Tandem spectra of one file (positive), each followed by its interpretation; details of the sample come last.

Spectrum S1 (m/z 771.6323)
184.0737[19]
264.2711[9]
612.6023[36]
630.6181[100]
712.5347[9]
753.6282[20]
Composition C44H88N2O6P+; not identified further. Class: Organic phosphoric acids and derivatives. RT 466 s.
Peak formulas, by exact mass: 184.0737 C5H15NO4P+ | 630.6181 C42H80NO2+ | 753.6282 C44H86N2O5P+

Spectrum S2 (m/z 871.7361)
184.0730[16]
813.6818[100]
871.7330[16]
No annotation. RT 468 s.

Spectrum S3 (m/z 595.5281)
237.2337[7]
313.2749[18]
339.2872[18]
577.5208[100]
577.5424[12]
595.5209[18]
Ion formula probably C37H71O5+. RT 481 s.
Peak formulas, by exact mass: 313.2749 C19H37O3+ | 577.5208 C37H69O4+

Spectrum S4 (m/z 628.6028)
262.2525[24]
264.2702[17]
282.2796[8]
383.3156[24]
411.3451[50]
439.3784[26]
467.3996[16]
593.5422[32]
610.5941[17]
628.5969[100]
Lipid: Cer 42:3;O2 (C42H79NO3, [M+H-H2O]+). Sum composition; the individual chains are not resolved. RT 487 s.
Peak formulas, by exact mass: 262.2525 C18H32N+ | 264.2702 C18H34N+ | 282.2796 C18H36NO+ | 610.5941 C42H76NO+ | 628.5969 precursor

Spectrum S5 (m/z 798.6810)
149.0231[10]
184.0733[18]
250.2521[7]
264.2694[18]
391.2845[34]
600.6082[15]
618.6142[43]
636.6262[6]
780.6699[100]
Likely formula C47H91NO8 ([M+H]+, ion C47H92NO8+). RT 488 s.
Peak formulas, by exact mass: 149.0231 C8H5O3+ | 184.0733 C9H12O4+• | 250.2521 C17H32N+ | 264.2694 C18H34N+ | 391.2845 C24H39O4+ | 600.6082 C41H78NO+ | 618.6142 C45H78+• | 636.6262 C41H82NO3+ | 780.6699 C47H90NO7+

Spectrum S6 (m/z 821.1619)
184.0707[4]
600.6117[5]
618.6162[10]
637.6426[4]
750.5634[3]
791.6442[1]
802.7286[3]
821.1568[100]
Unknown. RT 488 s.

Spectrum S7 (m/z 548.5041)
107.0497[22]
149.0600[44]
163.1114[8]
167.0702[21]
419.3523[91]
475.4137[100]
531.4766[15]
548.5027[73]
Composition C35H66NO3+; not identified further. Class: Fatty Acyls. RT 489 s.
Peak formulas, by exact mass: 107.0497 C7H7O+ | 149.0600 C9H9O2+ | 163.1114 C11H15O+ | 167.0702 C9H11O3+ | 419.3523 C27H47O3+ | 475.4137 C31H55O3+ | 531.4766 C35H63O3+ | 548.5027 precursor

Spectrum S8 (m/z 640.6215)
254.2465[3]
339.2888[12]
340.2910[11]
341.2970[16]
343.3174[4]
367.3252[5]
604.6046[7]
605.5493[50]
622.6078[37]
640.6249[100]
Unassigned. RT 493 s.

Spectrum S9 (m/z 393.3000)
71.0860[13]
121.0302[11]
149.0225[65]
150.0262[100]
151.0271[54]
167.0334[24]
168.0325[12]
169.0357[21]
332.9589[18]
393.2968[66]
Unassigned. RT 499 s.

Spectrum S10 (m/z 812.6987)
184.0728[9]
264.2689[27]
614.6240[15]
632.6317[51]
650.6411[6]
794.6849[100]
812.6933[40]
Likely formula C48H93NO8 ([M+H]+, ion C48H94NO8+). Class: Sphingolipids. RT 500 s.
Peak formulas, by exact mass: 264.2689 C18H34N+ | 614.6240 C42H80NO+ | 632.6317 C42H82NO2+ | 650.6411 C42H84NO3+ | 794.6849 C48H92NO7+ | 812.6933 precursor

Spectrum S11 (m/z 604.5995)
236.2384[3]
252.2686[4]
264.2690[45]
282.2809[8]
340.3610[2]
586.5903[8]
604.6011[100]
Head-group and chain ions give ceramide: Cer 18:1;O2/22:0, C40H79NO3, [M+H-H2O]+. RT 503 s.
Peak formulas, by exact mass: 236.2384 C16H30N+ | 252.2686 C17H34N+ | 264.2690 C18H34N+ | 282.2809 C18H36NO+ | 586.5903 C40H76NO+ | 604.6011 precursor

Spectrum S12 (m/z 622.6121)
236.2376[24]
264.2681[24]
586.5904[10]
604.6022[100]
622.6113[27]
Composition C40H80NO3+; not identified further. Class: Sphingolipids. RT 508 s.
Peak formulas, by exact mass: 236.2376 C16H30N+ | 264.2681 C18H34N+ | 586.5904 C40H76NO+ | 604.6022 C40H78NO2+ | 622.6113 precursor

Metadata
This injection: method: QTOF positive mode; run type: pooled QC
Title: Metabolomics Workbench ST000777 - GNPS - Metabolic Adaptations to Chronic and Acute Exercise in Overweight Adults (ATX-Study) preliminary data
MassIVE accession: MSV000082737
